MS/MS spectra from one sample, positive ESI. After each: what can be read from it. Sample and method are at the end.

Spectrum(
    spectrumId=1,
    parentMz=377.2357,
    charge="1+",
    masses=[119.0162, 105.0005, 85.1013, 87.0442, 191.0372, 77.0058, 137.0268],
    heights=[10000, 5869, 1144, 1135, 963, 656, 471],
    annotation=["C4H7O2S+", "C3H5O2S+", "C6H13+", "C4H7O2+", "C7H11O4S+", "C2H5OS+", "C4H9O3S+"]
)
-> Ion C19H37O5S+, likely [M+H]+ of C19H36O5S; structure open. Eluted at 652 s.

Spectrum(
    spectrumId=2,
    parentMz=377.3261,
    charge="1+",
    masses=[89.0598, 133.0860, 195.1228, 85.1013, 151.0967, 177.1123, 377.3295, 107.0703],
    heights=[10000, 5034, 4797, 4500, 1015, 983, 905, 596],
    annotation=["", "", "C8H19O5+", "C6H13+", "C6H15O4+", "", "C21H45O5+ precursor", "C4H11O3+"]
)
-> The ion is C21H45O5+. Eluted at 658 s.

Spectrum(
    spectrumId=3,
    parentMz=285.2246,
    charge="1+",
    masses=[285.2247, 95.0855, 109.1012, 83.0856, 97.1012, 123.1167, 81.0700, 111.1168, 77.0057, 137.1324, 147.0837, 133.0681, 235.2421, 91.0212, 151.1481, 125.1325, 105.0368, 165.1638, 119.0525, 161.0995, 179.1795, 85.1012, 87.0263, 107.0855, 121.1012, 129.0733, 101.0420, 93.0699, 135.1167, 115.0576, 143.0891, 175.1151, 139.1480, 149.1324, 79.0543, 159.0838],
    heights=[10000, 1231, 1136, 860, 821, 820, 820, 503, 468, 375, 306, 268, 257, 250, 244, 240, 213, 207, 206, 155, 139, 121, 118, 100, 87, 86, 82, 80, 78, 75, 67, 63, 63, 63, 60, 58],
    annotation=["C17H33OS+ precursor", "C7H11+", "C8H13+", "C6H11+", "C7H13+", "C9H15+", "C6H9+", "C8H15+", "C2H5OS+", "C10H17+", "C7H15OS+", "C6H13OS+", "C17H31+", "C3H7OS+", "C11H19+", "C9H17+", "C4H9OS+", "C12H21+", "C5H11OS+", "C8H17OS+", "C13H23+", "C6H13+", "C4H7S+", "C8H11+", "C9H13+", "C7H13S+", "C5H9S+", "C7H9+", "C10H15+", "C6H11S+", "C8H15S+", "C9H19OS+", "C10H19+", "C11H17+", "C6H7+", "C8H15OS+"]
)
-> Ion C17H33OS+, likely [M+H]+ of C17H32OS; structure open. Eluted at 646 s.

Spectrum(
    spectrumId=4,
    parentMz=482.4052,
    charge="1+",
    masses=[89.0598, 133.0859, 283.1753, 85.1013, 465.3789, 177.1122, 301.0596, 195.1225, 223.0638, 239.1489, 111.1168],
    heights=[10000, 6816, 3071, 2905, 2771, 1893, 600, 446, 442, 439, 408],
    annotation=["", "", "C12H27O7+", "C6H13+", "C25H53O7+", "", "", "C8H19O5+", "", "C10H23O6+", "C8H15+"]
)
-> Ion C25H56NO7+, likely [M+NH4]+ of C25H52O7; structure open. Class: Organooxygen compounds. Eluted at 657 s.
Ranked candidates for C25H52O7 [M+NH4]+: CCCCCCCCCCCCCOCCOCCOCCOCCOCCOCCO (0.30); CC(C)CCCCCCCCCCOCCOCCOCCOCCOCCOCCO (0.09); other (0.61)

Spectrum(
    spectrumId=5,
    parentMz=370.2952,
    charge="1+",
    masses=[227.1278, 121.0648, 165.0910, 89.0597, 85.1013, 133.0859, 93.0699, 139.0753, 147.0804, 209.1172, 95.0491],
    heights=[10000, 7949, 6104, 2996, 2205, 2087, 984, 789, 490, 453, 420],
    annotation=["C12H19O4+", "C8H9O+", "C10H13O2+", "", "C6H13+", "", "C7H9+", "C8H11O2+", "C10H11O+", "", "C6H7O+"]
)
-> Ion C21H40NO4+, likely [M+NH4]+ of C21H36O4; structure open. Eluted at 648 s.
Ranked candidates for C21H36O4 [M+NH4]+: CCCCCCC(C)(C)c1ccc(OCCOCCOCCO)cc1 (0.29); other (0.71)

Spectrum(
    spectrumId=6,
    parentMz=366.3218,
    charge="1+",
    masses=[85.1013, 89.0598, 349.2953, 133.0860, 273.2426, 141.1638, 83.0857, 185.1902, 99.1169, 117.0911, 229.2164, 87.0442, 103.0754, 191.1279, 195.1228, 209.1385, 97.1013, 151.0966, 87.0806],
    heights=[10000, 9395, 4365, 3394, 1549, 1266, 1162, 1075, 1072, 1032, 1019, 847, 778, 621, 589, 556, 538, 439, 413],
    annotation=["C6H13+", "", "C19H41O5+", "", "C16H33O3+", "C10H21+", "C6H11+", "C12H25O+", "C7H15+", "C6H13O2+", "", "C4H7O2+", "C5H11O2+", "C9H19O4+", "C8H19O5+", "C9H21O5+", "C7H13+", "C6H15O4+", "C5H11O+"]
)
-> Ion C19H44NO5+, likely [M+NH4]+ of C19H40O5; structure open. Class: Organooxygen compounds. Eluted at 640 s.

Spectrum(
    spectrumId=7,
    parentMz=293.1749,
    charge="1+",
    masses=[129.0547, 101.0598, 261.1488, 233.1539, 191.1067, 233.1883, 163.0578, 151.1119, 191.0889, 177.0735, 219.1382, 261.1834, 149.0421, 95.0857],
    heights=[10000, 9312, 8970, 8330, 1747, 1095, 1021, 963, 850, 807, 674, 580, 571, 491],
    annotation=["C6H9O3+", "C5H9O2+", "C16H21O3+", "C15H21O2+", "C12H15O2+", "", "", "C10H15O+", "", "", "C14H19O2+", "", "", "C7H11+"]
)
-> Ion C17H25O4+, likely [M+H]+ of C17H24O4; structure open. Eluted at 643 s.
Ranked candidates for C17H24O4 [M+H]+: COC(=O)CCCC(=O)c1cc(C(C)C)c(OC)cc1C (0.11); methyl 5-(4-ethoxy-2,3,6-trimethylphenyl)-5-oxopentanoate, CCOc1cc(C)c(C(=O)CCCC(=O)OC)c(C)c1C (0.06); other (0.83)

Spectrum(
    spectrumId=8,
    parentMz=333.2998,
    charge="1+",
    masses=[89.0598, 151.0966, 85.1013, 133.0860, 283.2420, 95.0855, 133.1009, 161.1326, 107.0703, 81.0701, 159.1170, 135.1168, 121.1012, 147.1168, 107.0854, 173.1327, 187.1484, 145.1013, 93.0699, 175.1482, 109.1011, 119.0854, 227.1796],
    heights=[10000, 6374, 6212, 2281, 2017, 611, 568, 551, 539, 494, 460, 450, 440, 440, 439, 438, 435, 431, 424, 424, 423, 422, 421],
    annotation=["", "C6H15O4+", "C6H13+", "", "", "C7H11+", "C10H13+", "C12H17+", "C4H11O3+", "C6H9+", "", "C10H15+", "C9H13+", "C11H15+", "C8H11+", "", "", "", "C7H9+", "C13H19+", "C8H13+", "C9H11+", ""]
)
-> The ion is C19H41O4+. Class: Organooxygen compounds. Possibly formed in the source. Eluted at 658 s.

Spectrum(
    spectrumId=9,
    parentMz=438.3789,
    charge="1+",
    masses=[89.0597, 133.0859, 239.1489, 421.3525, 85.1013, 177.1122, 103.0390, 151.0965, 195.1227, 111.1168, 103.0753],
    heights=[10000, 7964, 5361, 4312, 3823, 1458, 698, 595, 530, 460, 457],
    annotation=["", "", "C10H23O6+", "C23H49O6+", "C6H13+", "", "C4H7O3+", "C6H15O4+", "C8H19O5+", "C8H15+", "C5H11O2+"]
)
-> Ion C23H52NO6+, likely [M+NH4]+ of C23H48O6; structure open. Eluted at 656 s.
Ranked candidates for C23H48O6 [M+NH4]+: 2-[2-[2-[2-(2-tridecoxyethoxy)ethoxy]ethoxy]ethoxy]ethanol, CCCCCCCCCCCCCOCCOCCOCCOCCOCCO (0.30); other (0.70)

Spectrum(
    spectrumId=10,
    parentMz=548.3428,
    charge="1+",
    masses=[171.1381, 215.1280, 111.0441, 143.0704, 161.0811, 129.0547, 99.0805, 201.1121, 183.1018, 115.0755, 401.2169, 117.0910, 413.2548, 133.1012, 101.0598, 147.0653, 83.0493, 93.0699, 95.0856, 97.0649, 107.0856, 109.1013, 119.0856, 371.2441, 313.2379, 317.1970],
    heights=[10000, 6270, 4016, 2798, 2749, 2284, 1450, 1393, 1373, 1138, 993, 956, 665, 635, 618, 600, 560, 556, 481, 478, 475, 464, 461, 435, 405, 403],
    annotation=["C10H19O2+", "C11H19O4+", "C6H7O2+", "C7H11O3+", "C7H13O4+", "C6H9O3+", "C6H11O+", "C10H17O4+", "C10H15O3+", "C6H11O2+", "C20H33O8+", "C6H13O2+", "C22H37O7+", "C10H13+", "C5H9O2+", "C6H11O4+", "C5H7O+", "C7H9+", "C7H11+", "C6H9O+", "C8H11+", "C8H13+", "C9H11+", "C20H35O6+", "C18H33O4+", "C16H29O6+"]
)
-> Ion C27H50NO10+, likely [M+NH4]+ of C27H46O10; structure open. Eluted at 643 s.

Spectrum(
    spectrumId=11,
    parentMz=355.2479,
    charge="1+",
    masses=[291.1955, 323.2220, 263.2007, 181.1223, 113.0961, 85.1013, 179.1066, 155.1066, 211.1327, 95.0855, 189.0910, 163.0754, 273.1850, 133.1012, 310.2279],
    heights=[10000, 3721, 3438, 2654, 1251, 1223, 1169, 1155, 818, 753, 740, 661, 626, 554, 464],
    annotation=["C18H27O3+", "C19H31O4+", "C17H27O2+", "C11H17O2+", "C7H13O+", "C6H13+", "C11H15O2+", "C9H15O2+", "C12H19O3+", "C7H11+", "C12H13O2+", "C10H11O2+", "C18H25O2+", "C10H13+", ""]
)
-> Ion C20H35O5+, likely [M+H]+ of C20H34O5; structure open. Eluted at 651 s.

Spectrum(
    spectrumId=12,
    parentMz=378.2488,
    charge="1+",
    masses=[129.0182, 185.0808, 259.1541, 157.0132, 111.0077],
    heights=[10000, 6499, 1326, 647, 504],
    annotation=["C5H5O4+", "C9H13O4+", "C13H23O5+", "C6H5O5+", "C5H3O3+"]
)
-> [M+NH4]+ of Tributyl citrate (C18H32O7); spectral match. O=C(CC(O)(CC(=O)OCCCC)C(=O)OCCCC)OCCCC. Eluted at 638 s.

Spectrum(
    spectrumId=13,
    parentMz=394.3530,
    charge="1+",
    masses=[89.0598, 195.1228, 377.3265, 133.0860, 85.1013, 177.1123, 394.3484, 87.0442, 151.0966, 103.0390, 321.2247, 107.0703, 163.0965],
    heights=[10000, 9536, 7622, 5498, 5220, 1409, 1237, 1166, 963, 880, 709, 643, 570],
    annotation=["", "C8H19O5+", "C21H45O5+", "", "C6H13+", "", "C21H48NO5+ precursor", "C4H7O2+", "C6H15O4+", "C4H7O3+", "", "C4H11O3+", "C7H15O4+"]
)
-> Ion C21H48NO5+, likely [M+NH4]+ of C21H44O5; structure open. Class: Organooxygen compounds. Eluted at 655 s.
Ranked candidates for C21H44O5 [M+NH4]+: 2-[2-[2-(2-tridecoxyethoxy)ethoxy]ethoxy]ethanol, CCCCCCCCCCCCCOCCOCCOCCOCCO (0.39); 2-[2-[2-[2-(11-methyldodecoxy)ethoxy]ethoxy]ethoxy]ethanol, CC(C)CCCCCCCCCCOCCOCCOCCOCCO (0.11); CCCCCCCCCC(C)CCOCCOCCOCCOCCO (in silico) (0.03); other (0.47)

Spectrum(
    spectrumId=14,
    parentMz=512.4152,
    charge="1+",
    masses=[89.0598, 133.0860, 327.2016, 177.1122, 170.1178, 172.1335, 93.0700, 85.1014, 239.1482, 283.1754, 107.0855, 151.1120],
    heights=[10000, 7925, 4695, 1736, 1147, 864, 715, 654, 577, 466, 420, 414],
    annotation=["C4H9O2+", "C6H13O3+", "C14H31O8+", "C8H17O4+", "C9H16NO2+", "C9H18NO2+", "C7H9+", "C6H13+", "C10H23O6+", "C12H27O7+", "C8H11+", "C10H15O+"]
)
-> Ion C26H58NO8+, likely [M+NH4]+ of C26H54O8; structure open. Class: Organooxygen compounds. Eluted at 655 s.
Ranked candidates for C26H54O8 [M+NH4]+: Dodecylheptaglycol, CCCCCCCCCCCCOCCOCCOCCOCCOCCOCCOCCO (0.30); CCCCCCCCCCC(C)OCCOCCOCCOCCOCCOCCOCCO (in silico) (0.05); other (0.65)

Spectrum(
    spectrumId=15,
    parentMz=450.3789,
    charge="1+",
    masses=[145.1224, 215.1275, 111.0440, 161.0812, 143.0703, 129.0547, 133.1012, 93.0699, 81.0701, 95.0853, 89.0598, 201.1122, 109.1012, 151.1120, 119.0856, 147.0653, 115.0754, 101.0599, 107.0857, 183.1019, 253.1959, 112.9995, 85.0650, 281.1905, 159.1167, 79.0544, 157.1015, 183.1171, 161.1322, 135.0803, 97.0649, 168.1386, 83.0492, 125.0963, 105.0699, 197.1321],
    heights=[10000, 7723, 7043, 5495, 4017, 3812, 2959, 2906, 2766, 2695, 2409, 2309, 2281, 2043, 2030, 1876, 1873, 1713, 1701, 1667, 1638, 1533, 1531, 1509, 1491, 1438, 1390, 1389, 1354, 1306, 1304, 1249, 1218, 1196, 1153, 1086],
    annotation=["C8H17O2+", "C11H19O4+", "C6H7O2+", "C7H13O4+", "C7H11O3+", "C6H9O3+", "C10H13+", "C7H9+", "C6H9+", "C7H11+", "", "C10H17O4+", "C8H13+", "C10H15O+", "C9H11+", "C6H11O4+", "C6H11O2+", "C5H9O2+", "C8H11+", "C10H15O3+", "", "", "C5H9O+", "", "C12H15+", "C6H7+", "C12H13+", "C14H15+", "C12H17+", "C9H11O+", "C6H9O+", "C10H18NO+", "C5H7O+", "C8H13O+", "C8H9+", "C15H17+"]
)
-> The ion is C24H52NO6+. Another ion of the same compound would help confirm this. Eluted at 659 s.

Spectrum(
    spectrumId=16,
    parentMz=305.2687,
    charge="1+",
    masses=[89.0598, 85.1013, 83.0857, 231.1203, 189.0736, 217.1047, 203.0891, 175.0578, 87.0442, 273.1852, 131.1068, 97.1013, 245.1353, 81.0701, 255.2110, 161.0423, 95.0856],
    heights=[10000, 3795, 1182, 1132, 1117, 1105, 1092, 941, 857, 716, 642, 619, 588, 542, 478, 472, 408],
    annotation=["", "C6H13+", "C6H11+", "", "", "", "", "", "C4H7O2+", "", "C7H15O2+", "C7H13+", "", "C6H9+", "", "", "C7H11+"]
)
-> Ion C17H37O4+, likely [M+H]+ of C17H36O4; structure open. Eluted at 641 s.
Ranked candidates for C17H36O4 [M+H]+: CCCCCCCCCCOCCOCCOCC(C)O (in silico) (0.17); CCCCCCCCCCOCCOCCOCCCO (in silico) (0.03); other (0.80)

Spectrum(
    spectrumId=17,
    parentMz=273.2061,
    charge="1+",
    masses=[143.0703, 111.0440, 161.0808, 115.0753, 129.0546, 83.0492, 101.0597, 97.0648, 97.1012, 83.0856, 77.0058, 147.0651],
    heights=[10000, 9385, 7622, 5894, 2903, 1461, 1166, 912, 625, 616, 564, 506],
    annotation=["C7H11O3+", "C6H7O2+", "C7H13O4+", "C6H11O2+", "C6H9O3+", "C5H7O+", "C5H9O2+", "C6H9O+", "C7H13+", "C6H11+", "", "C6H11O4+"]
)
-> Ion C15H29O4+, likely [M+H]+ of C15H28O4; structure open. Eluted at 647 s.

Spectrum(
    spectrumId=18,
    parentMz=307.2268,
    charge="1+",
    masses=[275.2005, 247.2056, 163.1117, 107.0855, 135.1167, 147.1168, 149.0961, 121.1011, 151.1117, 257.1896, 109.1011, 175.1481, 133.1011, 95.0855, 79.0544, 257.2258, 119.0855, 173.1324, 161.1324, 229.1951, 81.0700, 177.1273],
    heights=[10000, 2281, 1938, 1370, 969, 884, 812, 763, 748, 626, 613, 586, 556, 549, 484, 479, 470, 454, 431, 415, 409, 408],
    annotation=["C18H27O2+", "C17H27O+", "C11H15O+", "C8H11+", "C10H15+", "C11H15+", "C10H13O+", "C9H13+", "C10H15O+", "C18H25O+", "C8H13+", "C13H19+", "C10H13+", "C7H11+", "C6H7+", "", "C9H11+", "C13H17+", "C12H17+", "C17H25+", "C6H9+", "C12H17O+"]
)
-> Ion C19H31O3+, likely [M+H]+ of C19H30O3; structure open. Eluted at 643 s.

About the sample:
Source given for the study: environmental samples
Instrument: Q Exactive
Study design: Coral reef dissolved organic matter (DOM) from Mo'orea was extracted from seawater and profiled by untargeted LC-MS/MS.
Run details: method: Q Exactive LC-MS/MS, PPL extract; setting: coral reef, Mo'orea; material: seawater DOM (PPL extract)
Study: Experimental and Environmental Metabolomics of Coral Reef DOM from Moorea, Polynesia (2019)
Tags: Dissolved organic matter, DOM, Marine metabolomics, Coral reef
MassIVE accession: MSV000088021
